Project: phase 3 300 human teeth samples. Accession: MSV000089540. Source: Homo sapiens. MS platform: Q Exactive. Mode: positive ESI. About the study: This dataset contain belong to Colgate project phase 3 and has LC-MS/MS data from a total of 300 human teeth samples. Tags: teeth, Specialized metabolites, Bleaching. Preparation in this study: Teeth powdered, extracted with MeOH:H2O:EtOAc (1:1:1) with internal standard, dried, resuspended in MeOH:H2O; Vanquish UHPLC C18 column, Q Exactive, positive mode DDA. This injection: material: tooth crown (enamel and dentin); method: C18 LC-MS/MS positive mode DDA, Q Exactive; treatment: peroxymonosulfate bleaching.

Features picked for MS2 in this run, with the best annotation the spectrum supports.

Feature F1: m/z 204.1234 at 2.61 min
above 25% of base peak: 169.086 [C9H13O3+ loss of H2O + NH3],123.081,109.065 [C7H9O+ loss of C2H9NO3]. 5-25%: 187.097 [C9H15O4+ loss of NH3],141.091 [C8H13O2+ loss of CH5NO2],131.049,127.076 [C7H11O2+ loss of C2H7NO2],111.044 [C6H7O2+ loss of C3H11NO2],99.081 [C6H11O+ loss of C3H7NO3],81.070 [C6H9+ loss of C3H9NO4]. below 5%: 170.089,169.122,151.076,113.060,110.068.
What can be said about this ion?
Composition C9H18NO4+; not identified further. Estimated probability 1.00.

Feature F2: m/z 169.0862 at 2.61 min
above 25% of base peak: 125.097 [C8H13O+ loss of CO2],111.081 [C7H11O+ loss of C2H2O2],93.070 [C7H9+ loss of C2H4O3]. 5-25%: 153.091,110.069,107.086 [C8H11+ loss of CH2O3],100.112,83.086 [C6H11+ loss of C3H2O3],81.070 [C6H9+ loss of C3H4O3],69.070 [C5H9+ loss of C4H4O3],55.055 [C4H7+ loss of C5H6O3]. below 5%: 124.085,113.060,111.044,109.065,97.065 [C6H9O+ loss of C3H4O2],82.073.
What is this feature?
Composition C9H13O3+; not identified further. Estimated probability 1.00.

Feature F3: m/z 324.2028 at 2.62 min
above 25% of base peak: 131.071 [C6H11O3+ loss of C8H19NO4],123.081,113.060 [C6H9O2+],101.060 [C5H9O2+],99.044 [C5H7O2+],97.065 [C6H9O+],95.086 [C7H11+],59.050 [C3H7O+]. 5-25%: 141.091 [C8H13O2+ loss of C6H17NO5],137.097 [C9H13O+ loss of C5H17NO6],125.060 [C7H9O2+ loss of C7H21NO5],121.102 [C9H13+],115.075 [C6H11O2+],111.081 [C7H11O+],99.081 [C6H11O+],83.049 [C5H7O+],79.055 [C6H7+],71.049 [C4H7O+],70.066,69.070 [C5H9+],57.034 [C3H5O+],55.055 [C4H7+].
What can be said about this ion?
Ion C14H30NO7+, likely [M+NH4]+ of C14H26O7; structure open. Estimated probability 0.92.

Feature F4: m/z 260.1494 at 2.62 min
above 25% of base peak: 225.113 [C12H17O4+ loss of H2O + NH3],207.102 [C12H15O3+ loss of 2 H2O + NH3],185.081 [C9H13O4+ loss of C3H9NO],183.102 [C10H15O3+ loss of C2H7NO2],179.107 [C11H15O2+ loss of CH7NO3],169.086 [C9H13O3+ loss of C3H9NO2],167.070 [C9H11O3+ loss of C3H11NO2],165.091 [C10H13O2+ loss of C2H9NO3],147.081 [C10H11O+ loss of C2H11NO4],137.097 [C9H13O+ loss of C3H9NO4],123.081,115.076 [C6H11O2+ loss of C6H11NO3],109.102 [C8H13+ loss of C4H9NO5],109.065 [C7H9O+ loss of C5H13NO4],97.065 [C6H9O+ loss of C6H13NO4],95.086 [C7H11+ loss of C5H11NO5],86.097. 5-25%: 197.118 [C11H17O3+ loss of CH5NO2],119.086 [C9H11+ loss of C3H11NO5],113.060 [C6H9O2+ loss of C6H13NO3],111.044 [C6H7O2+ loss of C6H15NO3],99.044 [C5H7O2+ loss of C7H15NO3].
What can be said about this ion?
Composition C12H22NO5+; not identified further. Estimated probability 1.00.

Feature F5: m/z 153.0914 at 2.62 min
above 25% of base peak: 111.081 [C7H11O+ loss of C2H2O],93.070 [C7H9+ loss of C2H4O2]. 5-25%: 153.091 [C9H13O2+ (precursor)],135.081 [C9H11O+ loss of H2O],130.017,125.097 [C8H13O+ loss of CO],125.060 [C7H9O2+ loss of C2H4],124.076,111.044 [C6H7O2+ loss of C3H6],107.086 [C8H11+ loss of CH2O2],96.081,95.049 [C6H7O+ loss of C3H6O],84.011,83.061. below 5%: 135.117,112.084,111.056,102.023,81.070,79.055,69.034,58.066.
What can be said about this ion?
Composition C9H13O2+; not identified further. Estimated probability 0.99.

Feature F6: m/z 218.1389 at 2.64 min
above 25% of base peak: 201.113 [C10H17O4+ loss of NH3],183.102 [C10H15O3+ loss of H2O + NH3],165.091 [C10H13O2+ loss of 2 H2O + NH3],155.107 [C9H15O2+ loss of CH5NO2],137.097 [C9H13O+ loss of CH7NO3],113.060 [C6H9O2+ loss of C4H11NO2]. 5-25%: 155.070 [C8H11O3+ loss of C2H9NO],123.081,120.081,119.086 [C9H11+ loss of CH9NO4],111.081 [C7H11O+ loss of C3H9NO3],111.044 [C6H7O2+ loss of C4H13NO2],109.101 [C8H13+ loss of C2H7NO4],109.065 [C7H9O+ loss of C3H11NO3],107.086 [C8H11+ loss of C2H9NO4],99.044 [C5H7O2+ loss of C5H13NO2],97.065 [C6H9O+ loss of C4H11NO3],95.086 [C7H11+ loss of C3H9NO4],81.070 [C6H9+ loss of C4H11NO4]. below 5%: 114.064,93.070 [C7H9+ loss of C3H11NO4].
What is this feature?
Composition C10H20NO4+; not identified further. Estimated probability 1.00.

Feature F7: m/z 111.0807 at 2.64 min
above 25% of base peak: 111.081 [C7H11O+ (precursor)],93.070 [C7H9+ loss of H2O]. 5-25%: 91.054,83.086 [C6H11+ loss of CO],55.055 [C4H7+ loss of C3H4O]. below 5%: 105.003,100.025,95.049 [C6H7O+ loss of CH4],87.994,87.004,86.993,83.049 [C5H7O+ loss of C2H4],69.045,68.983,67.055 [C5H7+ loss of C2H4O],53.039 [C4H5+ loss of C3H6O].
Identity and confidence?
Composition C7H11O+; not identified further. Estimated probability 1.00.

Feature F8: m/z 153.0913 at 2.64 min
above 25% of base peak: 137.097,109.101 [C8H13+ loss of CO2],109.065 [C7H9O+ loss of C2H4O],99.044 [C5H7O2+ loss of C4H6],97.065 [C6H9O+ loss of C3H4O],95.086 [C7H11+ loss of C2H2O2],67.055 [C5H7+ loss of C4H6O2]. 5-25%: 137.060 [C8H9O2+ loss of CH4],123.081,113.964,113.096,113.060 [C6H9O2+ loss of C3H4],111.081 [C7H11O+ loss of C2H2O],95.049 [C6H7O+ loss of C3H6O],94.074,93.070 [C7H9+ loss of C2H4O2],86.096,85.065 [C5H9O+ loss of C4H4O],83.929,81.070 [C6H9+ loss of C3H4O2],69.070 [C5H9+ loss of C4H4O2],55.055 [C4H7+ loss of C5H6O2].
Identity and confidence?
Composition C9H13O2+; not identified further. Estimated probability 1.00.

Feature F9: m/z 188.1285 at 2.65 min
above 25% of base peak: 153.091 [C9H13O2+ loss of H2O + NH3],125.097 [C8H13O+ loss of CH5NO2],111.081 [C7H11O+ loss of C2H7NO2]. 5-25%: 171.102 [C9H15O3+ loss of NH3],171.081,131.049,109.065 [C7H9O+ loss of C2H9NO2],107.086 [C8H11+ loss of CH7NO3],93.070 [C7H9+ loss of C2H9NO3],83.086 [C6H11+ loss of C3H7NO3],69.070 [C5H9+ loss of C4H9NO3],55.055 [C4H7+ loss of C5H11NO3]. below 5%: 126.100,112.084,110.069,81.070.
What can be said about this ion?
Composition C9H18NO3+; not identified further. Class: Lactones. Estimated probability 1.00.

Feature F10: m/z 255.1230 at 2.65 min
above 25% of base peak: 219.102 [C13H15O3+ loss of 2 H2O],201.092 [C13H13O2+ loss of 3 H2O],191.107 [C12H15O2+ loss of CH2O2 + H2O],177.092 [C11H13O2+ loss of C2H6O3],149.096 [C10H13O+ loss of C3H6O4],139.112 [C9H15O+ loss of C4H4O4],137.097 [C9H13O+ loss of C4H6O4],123.081,111.044 [C6H7O2+ loss of C7H12O3]. 5-25%: 209.117 [C12H17O3+ loss of CH2O2],179.107 [C11H15O2+ loss of C2H4O3],173.096 [C12H13O+ loss of CH6O4],169.086 [C9H13O3+ loss of C4H6O2],167.106 [C10H15O2+ loss of C3H4O3],161.060 [C10H9O2+ loss of C3H10O3],159.081 [C11H11O+ loss of C2H8O4],151.076 [C9H11O2+ loss of C4H8O3],139.076 [C8H11O2+ loss of C5H8O3],135.081 [C9H11O+ loss of C4H8O4],121.102 [C9H13+ loss of C4H6O5],109.065 [C7H9O+ loss of C6H10O4],72.081.
Best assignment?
Composition C13H19O5+; not identified further. Estimated probability 1.00.

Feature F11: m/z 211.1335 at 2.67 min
above 25% of base peak: 151.112 [C10H15O+ loss of C2H4O2],151.076 [C9H11O2+ loss of C3H8O],149.060 [C9H9O2+ loss of C3H10O],147.117 [C11H15+ loss of CH2O2 + H2O],123.081,109.065 [C7H9O+ loss of C5H10O2],105.034 [C7H5O+ loss of C5H14O2],97.065 [C6H9O+ loss of C6H10O2]. 5-25%: 194.118,193.123 [C12H17O2+ loss of H2O],175.112 [C12H15O+ loss of 2 H2O],165.091 [C10H13O2+ loss of C2H6O],153.091 [C9H13O2+ loss of C3H6O],153.055 [C8H9O3+ loss of C4H10],152.107,133.102 [C10H13+ loss of C2H6O3],123.117 [C9H15+ loss of C3H4O3],119.086 [C9H11+ loss of C3H8O3],112.076,111.081 [C7H11O+ loss of C5H8O2],107.086 [C8H11+ loss of C4H8O3],70.066.
What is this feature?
The ion is best explained as C12H19O3+.

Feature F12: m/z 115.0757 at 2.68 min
above 25% of base peak: 115.075 [C6H11O2+ (precursor)],97.065 [C6H9O+ loss of H2O],71.030,69.070 [C5H9+ loss of CH2O2],57.034 [C3H5O+ loss of C3H6O]. 5-25%: 80.035,79.055 [C6H7+ loss of 2 H2O],75.044 [C3H7O2+ loss of C3H4],72.081,72.028,70.066,59.050 [C3H7O+ loss of C3H4O],55.055 [C4H7+ loss of C2H4O2]. below 5%: 86.061,73.065 [C4H9O+ loss of C2H2O].
What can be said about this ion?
Formula only (level 4): ion C6H11O2+; adduct uncertain.

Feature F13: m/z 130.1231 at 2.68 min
above 25% of base peak: 130.123 [C7H16NO+ (precursor)],60.045 [C2H6NO+ loss of C5H10]. 5-25%: 88.953,71.086 [C5H11+ loss of C2H5NO]. below 5%: 111.080,97.065,97.008,88.112 [C5H14N+ loss of C2H2O],85.065 [C5H9O+ loss of C2H7N],83.086 [C6H11+ loss of CH5NO],73.065 [C4H9O+ loss of C3H7N],71.050 [C4H7O+ loss of C3H9N],69.070 [C5H9+ loss of C2H7NO],55.055 [C4H7+ loss of C3H9NO].
Which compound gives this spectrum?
Ion C7H16NO+, likely [M+H]+ of C7H15NO; structure open. Estimated probability 0.93.
Structure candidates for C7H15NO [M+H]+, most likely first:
  0.07 N-pentylacetamide, CCCCCNC(C)=O
  0.04 N-(3-Methylbutyl)acetamide, CC(=O)NCCC(C)C
  0.89 other

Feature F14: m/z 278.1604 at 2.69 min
above 25% of base peak: 125.060 [C7H9O2+ loss of C5H15NO4],115.076 [C6H11O2+ loss of C6H13NO4],97.065 [C6H9O+ loss of C6H15NO5]. 5-25%: 169.087 [C9H13O3+ loss of C3H11NO3],165.092 [C10H13O2+ loss of C2H11NO4],123.081,109.065 [C7H9O+ loss of C5H15NO5],101.060 [C5H9O2+ loss of C7H15NO4],69.070 [C5H9+],57.034 [C3H5O+]. below 5%: 206.118 [C12H16NO2+ loss of H8O4],181.123 [C11H17O2+ loss of CH7NO4],143.071 [C7H11O3+ loss of C5H13NO3],123.117,116.079,111.044,98.068,85.029,73.065,59.050 [C3H7O+],55.055 [C4H7+].
Annotation?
Ion C12H24NO6+, likely [M+NH4]+ of C12H20O6; structure open. Estimated probability 0.92.

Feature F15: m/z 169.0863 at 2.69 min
above 25% of base peak: 123.081,111.044 [C6H7O2+ loss of C3H6O],109.065 [C7H9O+ loss of C2H4O2],81.070 [C6H9+ loss of C3H4O3]. 5-25%: 169.087 [C9H13O3+ (precursor)],151.076 [C9H11O2+ loss of H2O],127.076 [C7H11O2+ loss of C2H2O],58.066. below 5%: 109.101,99.081,95.086 [C7H11+ loss of C2H2O3],79.054,69.034.
Best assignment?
Ion C9H13O3+, likely [M+H]+ of C9H12O3; structure open. Estimated probability 0.96.
Structure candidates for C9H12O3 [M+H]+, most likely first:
  0.23 3-methyl-2-(3-oxobutyl)-2H-furan-5-one, CC(=O)CCC1OC(=O)C=C1C
  0.10 3,5-dimethyl-5-(2-oxopropyl)furan-2-one, CC(=O)CC1(C)C=C(C)C(=O)O1
  0.05 CC(=O)CCC1=C(C)COC1=O (in silico)
  0.62 other

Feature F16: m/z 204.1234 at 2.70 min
above 25% of base peak: 169.086 [C9H13O3+ loss of H2O + NH3],109.065 [C7H9O+ loss of C2H9NO3]. 5-25%: 187.097 [C9H15O4+ loss of NH3],141.091 [C8H13O2+ loss of CH5NO2],127.076 [C7H11O2+ loss of C2H7NO2],123.081,113.060 [C6H9O2+ loss of C3H9NO2],111.044 [C6H7O2+ loss of C3H11NO2],99.080 [C6H11O+ loss of C3H7NO3],81.070 [C6H9+ loss of C3H9NO4]. below 5%: 170.090,169.123,151.076,110.068.
Best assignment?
Composition C9H18NO4+; not identified further. Estimated probability 1.00.

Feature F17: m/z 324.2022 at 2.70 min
above 25% of base peak: 131.071 [C6H11O3+ loss of C8H19NO4],113.060 [C6H9O2+],111.081 [C7H11O+],101.060 [C5H9O2+],99.044 [C5H7O2+],97.065 [C6H9O+],95.086 [C7H11+],59.050 [C3H7O+]. 5-25%: 235.128,179.108 [C11H15O2+ loss of C3H15NO5],139.076 [C8H11O2+ loss of C6H19NO5],137.097 [C9H13O+ loss of C5H17NO6],125.061 [C7H9O2+ loss of C7H21NO5],123.081,98.068,95.049 [C6H7O+],71.049 [C4H7O+],70.065,69.070 [C5H9+],67.055 [C5H7+],57.034 [C3H5O+],55.055 [C4H7+].
Annotation?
Ion C14H30NO7+, likely [M+NH4]+ of C14H26O7; structure open. Estimated probability 0.92.

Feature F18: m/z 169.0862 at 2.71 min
above 25% of base peak: 125.097 [C8H13O+ loss of CO2],111.081 [C7H11O+ loss of C2H2O2],93.070 [C7H9+ loss of C2H4O3]. 5-25%: 153.091,110.068,107.086 [C8H11+ loss of CH2O3],100.112,83.086 [C6H11+ loss of C3H2O3],69.070 [C5H9+ loss of C4H4O3],55.055 [C4H7+ loss of C5H6O3]. below 5%: 113.060 [C6H9O2+ loss of C3H4O],112.084,111.044 [C6H7O2+ loss of C3H6O],109.065,97.065,88.953.
Which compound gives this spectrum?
Composition C9H13O3+; not identified further. Estimated probability 1.00.

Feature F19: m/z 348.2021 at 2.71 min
above 25% of base peak: 169.087 [C9H13O3+ loss of C7H17NO4],131.071 [C6H11O3+],123.081,115.076 [C6H11O2+],109.065 [C7H9O+],101.060 [C5H9O2+],97.065 [C6H9O+]. 5-25%: 170.090,151.076 [C9H11O2+ loss of C7H19NO5],139.076 [C8H11O2+],127.076 [C7H11O2+],125.060 [C7H9O2+],121.102 [C9H13+],120.081,113.060 [C6H9O2+],111.081 [C7H11O+],111.045 [C6H7O2+],99.044 [C5H7O2+],95.086 [C7H11+],71.050 [C4H7O+],70.066,59.050 [C3H7O+].
Annotation?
Best ion formula, uncertain: C16H30NO7+. Estimated probability 0.89.

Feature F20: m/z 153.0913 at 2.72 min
above 25% of base peak: 111.081 [C7H11O+ loss of C2H2O],93.070 [C7H9+ loss of C2H4O2]. 5-25%: 153.091 [C9H13O2+ (precursor)],135.081 [C9H11O+ loss of H2O],130.017,125.097 [C8H13O+ loss of CO],124.076,122.061,112.006,111.044 [C6H7O2+ loss of C3H6],107.086 [C8H11+ loss of CH2O2],102.022,95.049 [C6H7O+ loss of C3H6O]. below 5%: 117.870,111.056,110.060,58.066.
Identity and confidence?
Composition C9H13O2+; not identified further. Estimated probability 0.99.
